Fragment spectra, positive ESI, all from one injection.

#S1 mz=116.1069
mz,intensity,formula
74.0967,100,C4H12N+ (C2H2O lost)
116.1069,95,C6H14NO+ (precursor)
74.0604,14,C3H8NO+ (C3H6 lost)
77.9369,3,
Call: The ion is C6H14NO+. Likely class: Carboxylic acids and derivatives. Retention 8.9 min.

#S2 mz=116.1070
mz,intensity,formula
74.0966,100,C4H12N+ (C2H2O lost)
116.1069,91,C6H14NO+ (precursor)
74.0602,11,C3H8NO+ (C3H6 lost)
88.0761,4,
Call: The ion is C6H14NO+. Likely class: Carboxylic acids and derivatives. Retention 9.2 min.

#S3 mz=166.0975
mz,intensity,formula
124.0868,100,C6H10N3+ (C2H2O lost)
166.0977,24,C8H12N3O+ (precursor)
125.0707,11,C6H9N2O+ (C2H3N lost)
160.9697,4,
Call: Likely formula C8H11N3O ([M+H]+, ion C8H12N3O+). Retention 9.4 min.
Ranked candidates for C8H11N3O [M+H]+: CC(=O)Nc1cc(C)cc(N)n1 (in silico) (7%); CC(=O)Nc1ccc(C)c(N)n1 (in silico) (4%); CC(=O)Nc1nc(N)ccc1C (in silico) (3%); not listed (86%)

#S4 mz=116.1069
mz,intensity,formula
116.1068,100,C6H14NO+ (precursor)
74.0966,96,C4H12N+ (C2H2O lost)
74.0599,10,C3H8NO+ (C3H6 lost)
Call: The ion is C6H14NO+. Likely class: Carboxylic acids and derivatives. Retention 10.1 min.

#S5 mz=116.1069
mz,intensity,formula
116.1069,100,C6H14NO+ (precursor)
74.0966,97,C4H12N+ (C2H2O lost)
74.0603,5,C3H8NO+ (C3H6 lost)
Call: The ion is C6H14NO+. Likely class: Carboxylic acids and derivatives. Retention 10.4 min.

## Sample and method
Acquired on: Q Exactive
Study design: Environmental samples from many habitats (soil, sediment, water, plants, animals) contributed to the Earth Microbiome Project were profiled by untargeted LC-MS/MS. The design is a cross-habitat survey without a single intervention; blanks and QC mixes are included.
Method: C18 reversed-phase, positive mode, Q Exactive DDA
Run type: blank
Study: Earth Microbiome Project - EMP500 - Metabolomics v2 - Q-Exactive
